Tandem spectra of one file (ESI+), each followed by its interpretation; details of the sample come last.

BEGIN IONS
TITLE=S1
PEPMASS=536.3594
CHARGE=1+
79.055 1
81.034 1
81.070 3 C6H9+
82.065 1
91.055 2
93.070 4 C7H9+
95.049 1
95.086 2
100.112 1
105.070 1
107.086 2
109.065 3 C7H9O+
110.097 59 C7H12N+
119.086 2
121.065 1
133.065 1
133.102 1
135.081 2
150.128 1
151.076 1
154.123 1
161.097 1
165.092 1
430.333 6 C27H44NO3+
448.343 13 C27H46NO4+ (C3H4O3 lost)
500.339 4 C30H46NO5+ (2 H2O lost)
518.349 15 C30H48NO6+ (H2O lost)
536.360 100 precursor
END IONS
Ion formula C30H50NO7+; adduct and structure open. Estimated probability 0.99. RT = 442 s

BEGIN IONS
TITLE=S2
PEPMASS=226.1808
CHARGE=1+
79.055 5 C6H7+
81.070 10 C6H9+
83.086 4 C6H11+
84.960 10
93.070 10 C7H9+
95.086 14 C7H11+
106.073 5
107.086 12 C8H11+
109.101 5 C8H13+
110.060 47 C6H8NO+
117.058 13
121.102 11 C9H13+
124.076 5 C7H10NO+
135.117 4 C10H15+ (C3H9NO2 lost)
143.997 4
149.133 4
152.071 8
162.009 8
163.112 11 C11H15O+ (C2H9NO lost)
163.148 14 C12H19+ (CH5NO2 lost)
165.092 8
166.095 11
166.123 100 C10H16NO+ (C3H8O lost)
180.175 22 C12H22N+ (CH2O2 lost)
208.053 18
208.142 4
208.170 7 C13H22NO+ (H2O lost)
226.181 44 precursor
END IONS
Ion formula C13H24NO2+; adduct and structure open. Estimated probability 0.99. RT = 443 s

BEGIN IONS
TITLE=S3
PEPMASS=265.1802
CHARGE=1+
93.070 22 C7H9+
105.070 19 C8H9+
107.086 38 C8H11+
119.086 26 C9H11+
121.065 24 C8H9O+
121.101 21 C9H13+
125.060 20 C7H9O2+
131.086 33 C10H11+
133.101 44 C10H13+
135.081 20 C9H11O+
145.102 55 C11H13+
149.096 29 C10H13O+
159.081 36
159.117 26 C12H15+
163.112 25 C11H15O+
173.096 30
173.133 26 C13H17+ (C3H8O3 lost)
177.092 24 C11H13O2+ (C5H12O lost)
187.112 26 C13H15O+ (C3H10O2 lost)
187.148 38 C14H19+ (C2H6O3 lost)
191.107 23 C12H15O2+ (C4H10O lost)
205.123 30 C13H17O2+ (C3H8O lost)
215.143 20 C15H19O+ (CH6O2 lost)
219.139 21 C14H19O2+ (C2H6O lost)
233.118 24
233.154 37 C15H21O2+ (CH4O lost)
247.133 25
265.180 100 precursor
END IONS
Ion formula C16H25O3+; adduct and structure open. Estimated probability 1.00. RT = 443 s

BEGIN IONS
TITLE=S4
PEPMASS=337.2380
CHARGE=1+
95.086 5 C7H11+
97.029 22 C5H5O2+
107.086 6 C8H11+
119.086 5 C9H11+
121.101 4 C9H13+
123.081 6 C8H11O+
123.117 5 C9H15+
129.055 6 C6H9O3+
133.102 5 C10H13+
151.076 31 C9H11O2+
157.102 5 C12H13+
161.096 6 C11H13O+
163.112 8 C11H15O+
171.117 5 C13H15+
175.112 7 C12H15O+
189.128 9 C13H17O+
191.107 6 C12H15O2+
207.138 14 C13H19O2+
213.128 5
217.123 7
235.133 68 C14H19O3+
245.119 4
259.133 6
305.175 7
319.154 5
319.190 5
319.227 29 C20H31O3+ (H2O lost)
337.238 100 precursor
END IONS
Ion formula C20H33O4+; adduct and structure open. Estimated probability 0.98. RT = 445 s

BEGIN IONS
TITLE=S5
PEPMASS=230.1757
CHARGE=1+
79.055 3
81.070 5 C6H9+
83.086 4
93.070 6 C7H9+
95.086 4 C7H11+
97.065 6 C6H9O+
97.101 2
100.076 2
107.086 8 C8H11+
109.101 4
110.105 2
111.081 2
111.117 3
114.091 2
121.101 4
134.105 2
135.117 33 C10H15+ (C2H9NO3 lost)
145.102 2
152.116 6
152.144 15 C10H18N+ (C2H6O3 lost)
153.128 22 C10H17O+ (C2H7NO2 lost)
163.112 7 C11H15O+ (CH9NO2 lost)
170.154 6 C10H20NO+ (C2H4O2 lost)
180.111 3
180.139 6 C11H18NO+ (CH6O2 lost)
181.123 3
198.149 100 C11H20NO2+ (CH4O lost)
199.133 2
END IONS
Ion C12H24NO3+, likely [M+H]+ of C12H23NO3; structure open. Class: Fatty Acyls. Estimated probability 1.00. RT = 446 s

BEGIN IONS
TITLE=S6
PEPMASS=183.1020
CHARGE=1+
79.055 3 C6H7+
81.070 10 C6H9+
85.065 3 C5H9O+ (C5H6O2 lost)
91.054 9 C7H7+ (C3H8O3 lost)
93.070 10 C7H9+ (C3H6O3 lost)
95.049 3 C6H7O+ (C4H8O2 lost)
95.086 15 C7H11+ (C3H4O3 lost)
99.044 2 C5H7O2+ (C5H8O lost)
105.070 6 C8H9+ (C2H6O3 lost)
107.086 13 C8H11+ (C2H4O3 lost)
109.065 10 C7H9O+ (C3H6O2 lost)
109.102 8 C8H13+ (C2H2O3 lost)
113.964 8
119.086 19 C9H11+ (CH2O2 + H2O lost)
121.102 3 C9H13+ (CH2O3 lost)
123.044 4 C7H7O2+ (C3H8O lost)
123.081 19 C8H11O+ (C2H4O2 lost)
123.117 7
125.096 23 C8H13O+ (C2H2O2 lost)
131.974 3
133.101 3
137.096 5 C9H13O+ (CH2O2 lost)
141.959 2
151.076 5 C9H11O2+ (CH4O lost)
151.112 14
155.107 3 C9H15O2+ (CO lost)
165.091 5 C10H13O2+ (H2O lost)
183.102 100 precursor
END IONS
Ion formula C10H15O3+; adduct and structure open. Estimated probability 1.00. RT = 447 s

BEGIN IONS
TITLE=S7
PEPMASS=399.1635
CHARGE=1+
81.070 1
93.070 1
95.086 1
105.070 1
109.065 1
119.086 1
121.065 1
127.037 2 C4H8NaO3+
137.096 1
145.101 1
151.076 1
195.063 7 C8H12NaO4+
209.079 30 C9H14NaO4+
213.074 26 C8H14NaO5+
295.116 38 C13H20NaO6+
299.110 15 C12H20NaO7+
399.164 100 precursor
END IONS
Ion C17H28NaO9+, likely [M+Na]+ of C17H28O9; structure open. Class: Carboxylic acids and derivatives. Estimated probability 0.99. RT = 449 s.
Ranked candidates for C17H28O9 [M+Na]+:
- 0.20 COC(=O)CC(C)OC(=O)CC(C)OC(=O)CC(C)OC(=O)CC(C)O (in silico)
- 0.80 other

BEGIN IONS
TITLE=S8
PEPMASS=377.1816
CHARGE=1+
81.070 4 C6H9+
87.044 100 C4H7O2+
93.070 4 C7H9+
101.060 68 C5H9O2+
105.055 6 C4H9O3+
105.070 4
107.086 5 C8H11+
109.065 4 C7H9O+
109.102 4
119.071 58 C5H11O3+
123.081 4
133.101 4 C10H13+
155.071 89 C8H11O3+
157.101 4
161.096 4
171.117 4
173.082 31 C8H13O4+
187.097 11 C9H15O4+
191.092 5 C8H15O5+
205.108 23 C9H17O5+
211.112 4
229.123 4
239.108 4
259.116 5
299.129 4
299.165 6
313.181 4
359.186 6
END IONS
Ion formula C17H29O9+; adduct and structure open. Class: Carboxylic acids and derivatives. Estimated probability 1.00. RT = 451 s

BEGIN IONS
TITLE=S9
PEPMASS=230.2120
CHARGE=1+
79.055 6 C6H7+
81.070 31 C6H9+
83.086 38 C6H11+
85.101 7 C6H13+
93.070 16 C7H9+
95.086 44 C7H11+
97.065 19 C6H9O+
97.101 49 C7H13+
100.076 7 C5H10NO+
107.086 24 C8H11+
109.101 16 C8H13+
111.081 18 C7H11O+
111.117 16 C8H15+
114.092 7 C6H12NO+
115.076 6 C6H11O2+
121.101 56 C9H13+
123.117 7 C9H15+
125.096 20 C8H13O+
135.117 32 C10H15+ (C3H13NO2 lost)
137.133 9 C10H17+ (C3H11NO2 lost)
139.112 19
149.133 6 C11H17+ (C2H11NO2 lost)
153.128 8 C10H17O+ (C3H11NO lost)
177.164 100 C13H21+ (2 H2O + NH3 lost)
195.175 54 C13H23O+ (H2O + NH3 lost)
212.201 27 C13H26NO+ (H2O lost)
213.185 7 C13H25O2+ (NH3 lost)
230.212 13 precursor
END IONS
Ion formula C13H28NO2+; adduct and structure open. Estimated probability 0.99. RT = 453 s

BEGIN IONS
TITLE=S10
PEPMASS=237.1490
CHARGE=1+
93.070 10 C7H9+
95.086 6 C7H11+
105.070 6 C8H9+
107.086 8 C8H11+
109.065 6 C7H9O+
113.060 8 C6H9O2+
119.086 5 C9H11+
121.101 7 C9H13+
123.081 35 C8H11O+
124.088 6
125.096 17 C8H13O+
131.086 6 C10H11+
133.101 7 C10H13+
135.081 6 C9H11O+
135.117 9 C10H15+
145.101 13 C11H13+ (C3H8O3 lost)
149.097 7 C10H13O+ (C4H8O2 lost)
149.133 6 C11H17+ (C3H4O3 lost)
159.081 6 C11H11O+ (C3H10O2 lost)
159.117 11 C12H15+ (C2H6O3 lost)
163.076 5 C10H11O2+ (C4H10O lost)
163.112 9 C11H15O+ (C3H6O2 lost)
177.091 10 C11H13O2+ (C3H8O lost)
177.128 16 C12H17O+ (C2H4O2 lost)
187.112 6 C13H15O+ (CH6O2 lost)
205.123 10 C13H17O2+ (CH4O lost)
219.138 13 C14H19O2+ (H2O lost)
237.149 100 precursor
END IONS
Ion C14H21O3+, likely [M+H]+ of C14H20O3; structure open. Estimated probability 0.98. RT = 455 s

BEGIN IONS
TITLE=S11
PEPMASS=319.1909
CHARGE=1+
81.070 21 C6H9+
83.086 16 C6H11+
93.070 12 C7H9+
95.049 17 C6H7O+
95.086 19 C7H11+
107.086 20 C8H11+
109.065 100 C7H9O+
109.101 45 C8H13+
111.044 18 C6H7O2+
119.086 15 C9H11+
121.101 16 C9H13+
135.081 12 C9H11O+
139.039 13 C7H7O3+
145.102 16 C11H13+
155.071 28 C8H11O3+
157.101 17 C12H13+
159.117 12 C12H15+
165.128 49 C11H17O+
173.096 12 C12H13O+
179.071 45 C10H11O3+
185.096 13 C13H13O+
191.144 16 C13H19O+
199.112 15 C14H15O+
213.128 12 C15H17O+
245.117 17 C15H17O3+ (C4H10O lost)
301.144 13
301.180 33 C19H25O3+ (H2O lost)
319.190 58 precursor
END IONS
Ion formula C19H27O4+; adduct and structure open. Estimated probability 0.99. RT = 456 s

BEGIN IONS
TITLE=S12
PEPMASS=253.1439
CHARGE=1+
81.070 38 C6H9+
93.070 35 C7H9+
95.086 45 C7H11+
105.070 53 C8H9+
107.086 59 C8H11+
119.086 83 C9H11+
121.101 68 C9H13+
133.101 86 C10H13+
137.060 49 C8H9O2+
143.086 44 C11H11+
147.081 36 C10H11O+
147.117 74 C11H15+
151.076 34 C9H11O2+
157.102 64 C12H13+ (C2H8O4 lost)
159.117 100 C12H15+ (C2H6O4 lost)
161.096 86 C11H13O+ (C3H8O3 lost)
173.133 96 C13H17+ (CH4O4 lost)
175.112 81 C12H15O+ (C2H6O3 lost)
179.107 41 C11H15O2+ (C3H6O2 lost)
193.123 66 C12H17O2+ (C2H4O2 lost)
199.149 54
203.107 44 C13H15O2+ (CH6O2 lost)
207.138 33 C13H19O2+ (CH2O2 lost)
217.159 47
221.118 82 C13H17O3+ (CH4O lost)
235.133 50 C14H19O3+ (H2O lost)
235.169 47
253.144 95 precursor
END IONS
Ion C14H21O4+, likely [M+H]+ of C14H20O4; structure open. Estimated probability 0.82. RT = 456 s

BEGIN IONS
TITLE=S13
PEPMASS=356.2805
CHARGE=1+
81.070 12 C6H9+
84.081 6 C5H10N+
93.070 2 C7H9+
95.086 3 C7H11+
107.086 3 C8H11+
109.101 2 C8H13+
119.086 3 C9H11+
121.102 3 C9H13+
123.117 23 C9H15+
133.065 3 C9H9O+
133.102 3 C10H13+
140.144 11 C9H18N+
161.097 2 C11H13O+
173.097 2 C12H13O+
217.145 3 C11H21O4+
243.138 4
247.133 2
261.150 5
275.165 3
279.123 2
289.145 5
293.175 3
303.160 4
307.118 2
307.155 7
321.171 7
339.182 5
356.281 100 precursor
END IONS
Ion C20H38NO4+, likely [M+H]+ of C20H37NO4; structure open. Class: Fatty Acyls. Estimated probability 0.93. RT = 457 s

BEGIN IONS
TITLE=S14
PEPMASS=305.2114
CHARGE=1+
81.070 60 C6H9+
91.054 39 C7H7+
93.070 44 C7H9+
95.086 72 C7H11+
105.070 47 C8H9+
107.086 62 C8H11+
109.065 38 C7H9O+
119.086 56 C9H11+
121.101 42 C9H13+
123.081 49 C8H11O+
131.086 63 C10H11+
133.102 51 C10H13+
135.081 40 C9H11O+
143.086 40 C11H11+
145.102 61 C11H13+
149.096 48 C10H13O+
151.076 40 C9H11O2+
157.102 62 C12H13+
159.117 69 C12H15+
171.117 92 C13H15+
175.112 54 C12H15O+
185.133 43 C14H17+
199.112 43
255.175 71 C18H23O+ (CH6O2 lost)
273.185 100 C18H25O2+ (CH4O lost)
287.164 69
287.201 40 C19H27O2+ (H2O lost)
305.212 80 precursor
END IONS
Ion formula C19H29O3+; adduct and structure open. Estimated probability 1.00. RT = 458 s

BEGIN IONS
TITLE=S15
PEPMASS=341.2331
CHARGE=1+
81.070 59 C6H9+
91.055 64 C7H7+
93.070 56 C7H9+
95.086 52 C7H11+
105.070 53 C8H9+
107.086 60 C8H11+
109.102 37 C8H13+
117.070 46 C9H9+
119.086 65 C9H11+
121.065 39 C8H9O+
121.101 49 C9H13+
129.070 39 C10H9+
131.086 100 C10H11+
133.101 80 C10H13+
135.081 39 C9H11O+
145.101 61 C11H13+
147.081 38 C10H11O+
147.117 42 C11H15+
149.096 49 C10H13O+
157.102 62 C12H13+
159.117 49 C12H15+
161.097 51 C11H13O+
171.117 98 C13H15+
175.112 64 C12H15O+
189.091 41
231.102 43
255.175 53 C18H23O+ (CH10O4 lost)
273.185 52 C18H25O2+ (CH8O3 lost)
END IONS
Ion formula C19H33O5+; adduct and structure open. Estimated probability 0.99. RT = 458 s

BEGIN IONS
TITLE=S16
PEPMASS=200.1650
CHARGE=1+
79.055 7 C6H7+
81.070 99 C6H9+
83.050 3
83.086 7 C6H11+
85.065 51 C5H9O+
91.054 10 C7H7+
93.070 5 C7H9+
95.086 100 C7H11+
97.065 9 C6H9O+
97.101 2
99.081 9 C6H11O+
105.070 14 C8H9+ (C3H13NO2 lost)
107.086 6 C8H11+ (C3H11NO2 lost)
109.065 3
119.086 15 C9H11+ (C2H11NO2 lost)
121.102 12 C9H13+ (C2H9NO2 lost)
123.081 4
123.117 16 C9H15+ (C2H7NO2 lost)
127.075 2
128.951 2
135.117 3
137.133 10 C10H17+ (CH5NO2 lost)
147.117 59 C11H15+ (2 H2O + NH3 lost)
153.128 2
165.128 40 C11H17O+ (H2O + NH3 lost)
182.155 2
183.138 21 C11H19O2+ (NH3 lost)
200.165 8 precursor
END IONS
Ion formula C11H22NO2+; adduct and structure open. Estimated probability 0.96. RT = 460 s

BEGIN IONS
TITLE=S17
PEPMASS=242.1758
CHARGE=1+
79.055 5 C6H7+
81.070 32 C6H9+
83.086 4 C6H11+
91.055 11 C7H7+
93.070 7 C7H9+
95.086 7 C7H11+
97.065 6 C6H9O+
100.076 3
105.070 18 C8H9+
107.086 11 C8H11+
109.065 4
114.092 3
119.086 15 C9H11+
121.101 13 C9H13+
123.117 20 C9H15+
128.071 3
131.086 4
133.101 12 C10H13+
147.117 100 C11H15+ (C2H9NO3 lost)
157.102 12 C12H13+ (CH11NO3 lost)
165.128 61 C11H17O+ (C2H7NO2 lost)
175.112 20 C12H15O+ (CH9NO2 lost)
182.154 49 C11H20NO+ (C2H4O2 lost)
193.123 34 C12H17O2+ (CH7NO lost)
197.154 6 C12H21O2+ (CH3NO lost)
210.149 29 C12H20NO2+ (CH4O lost)
211.133 7 C12H19O3+ (CH5N lost)
225.148 5 C13H21O3+ (NH3 lost)
END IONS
Ion formula C13H24NO3+; adduct and structure open. Estimated probability 1.00. RT = 461 s

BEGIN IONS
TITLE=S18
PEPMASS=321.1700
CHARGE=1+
81.070 26 C6H9+
91.054 57 C7H7+
93.070 26 C7H9+
105.070 30 C8H9+
107.086 31 C8H11+
109.065 29 C7H9O+
109.101 26 C8H13+
119.086 29 C9H11+
133.102 37 C10H13+
135.081 25 C9H11O+
145.101 34 C11H13+
147.081 25 C10H11O+
157.101 26 C12H13+
159.117 33 C12H15+
161.097 26 C11H13O+
173.097 34 C12H13O+
187.112 28 C13H15O+
201.128 30 C14H17O+
215.108 29 C14H15O2+
234.186 46
243.138 42 C16H19O2+ (C2H6O3 lost)
257.154 28 C17H21O2+ (CH2O2 + H2O lost)
261.149 34 C16H21O3+ (C2H4O2 lost)
275.165 31 C17H23O3+ (CH2O2 lost)
289.145 30
303.159 60 C18H23O4+ (H2O lost)
303.196 38
321.169 100 precursor
END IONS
Ion formula C18H25O5+; adduct and structure open. Estimated probability 0.99. RT = 461 s

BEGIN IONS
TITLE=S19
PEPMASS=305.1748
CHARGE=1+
81.070 18 C6H9+
93.070 24 C7H9+
95.086 29 C7H11+
105.070 18 C8H9+
107.086 31 C8H11+
109.065 24 C7H9O+
111.081 38 C7H11O+
119.086 22 C9H11+
121.101 27 C9H13+
125.096 18 C8H13O+
131.086 21 C10H11+
143.086 17 C11H11+
145.102 20 C11H13+
149.097 21 C10H13O+
157.101 23 C12H13+
159.117 20 C12H15+
171.117 24 C13H15+
185.097 21 C13H13O+
185.133 20 C14H17+
193.086 29 C11H13O3+
199.112 19 C14H15O+
203.107 20 C13H15O2+
227.144 22 C16H19O+ (C2H6O3 lost)
245.117 17 C15H17O3+ (C3H8O lost)
245.154 28 C16H21O2+ (C2H4O2 lost)
259.170 21 C17H23O2+ (CH2O2 lost)
287.164 36 C18H23O3+ (H2O lost)
305.175 100 precursor
END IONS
Ion formula C18H25O4+; adduct and structure open. Estimated probability 1.00. RT = 464 s

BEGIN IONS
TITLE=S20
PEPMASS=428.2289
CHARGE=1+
93.070 36 C7H9+
95.049 39 C6H7O+
107.086 36 C8H11+
109.065 40 C7H9O+
119.086 40 C9H11+
133.102 36 C10H13+
145.101 35 C11H13+
146.081 47
149.096 36 C10H13O+
185.096 37 C13H13O+
231.102 37 C14H15O3+
241.123 35
259.131 41
273.149 45
283.133 55 C18H19O3+
287.128 44
287.164 44 C18H23O3+
301.144 55 C18H21O4+
315.159 75 C19H23O4+
319.155 37 C18H23O5+
333.170 78 C19H25O5+ (C2H9NO3 lost)
343.154 42 C20H23O5+ (CH11NO3 lost)
347.186 51 C20H27O5+ (CH7NO3 lost)
361.165 90 C20H25O6+ (CH9NO2 lost)
375.181 36 C21H27O6+ (2 H2O + NH3 lost)
379.137 37
379.176 100 C20H27O7+ (CH7NO lost)
393.194 65
END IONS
Ion formula C21H34NO8+; adduct and structure open. Estimated probability 0.99. RT = 465 s

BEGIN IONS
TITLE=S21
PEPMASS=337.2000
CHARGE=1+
81.070 6 C6H9+
95.086 7 C7H11+
97.029 29 C5H5O2+
105.070 5 C8H9+
107.086 6 C8H11+
109.065 6 C7H9O+
119.086 7 C9H11+
123.081 8 C8H11O+
133.101 8 C10H13+
145.101 6 C11H13+
151.076 42 C9H11O2+
157.101 6 C12H13+
161.096 8 C11H13O+
171.117 8 C13H15+
175.112 9 C12H15O+
179.070 5 C10H11O3+
189.128 13 C13H17O+
199.112 5
207.138 18 C13H19O2+
213.128 7
217.123 8 C14H17O2+
231.138 6 C15H19O2+
235.133 95 C14H19O3+
259.133 8 C16H19O3+ (C3H10O2 lost)
287.164 6 C18H23O3+ (CH6O2 lost)
305.174 13 C18H25O4+ (CH4O lost)
319.190 9 C19H27O4+ (H2O lost)
337.201 100 precursor
END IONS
Ion formula C19H29O5+; adduct and structure open. Estimated probability 0.99. RT = 467 s

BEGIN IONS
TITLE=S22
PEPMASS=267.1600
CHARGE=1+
93.070 17 C7H9+
95.086 16 C7H11+
97.065 35 C6H9O+
105.070 13 C8H9+
109.029 11 C6H5O2+
109.065 11 C7H9O+
119.086 16 C9H11+
121.101 12 C9H13+
123.081 17 C8H11O+
133.101 15 C10H13+
139.076 14 C8H11O2+
147.081 12 C10H11O+
147.117 11 C11H15+
151.076 19 C9H11O2+
151.112 14 C10H15O+
161.096 16 C11H13O+
165.091 22 C10H13O2+
171.117 10 C13H15+ (C2H8O4 lost)
175.076 11
175.112 18 C12H15O+ (C3H8O3 lost)
189.128 27 C13H17O+ (C2H6O3 lost)
193.123 37 C12H17O2+ (C3H6O2 lost)
207.102 13 C12H15O3+ (C3H8O lost)
207.138 100 C13H19O2+ (C2H4O2 lost)
217.123 47 C14H17O2+ (CH6O2 lost)
235.133 99 C14H19O3+ (CH4O lost)
249.149 19 C15H21O3+ (H2O lost)
267.160 80 precursor
END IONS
Ion formula C15H23O4+; adduct and structure open. Estimated probability 1.00. RT = 467 s

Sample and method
Source given for the study: environmental samples
Acquired on: Q Exactive
This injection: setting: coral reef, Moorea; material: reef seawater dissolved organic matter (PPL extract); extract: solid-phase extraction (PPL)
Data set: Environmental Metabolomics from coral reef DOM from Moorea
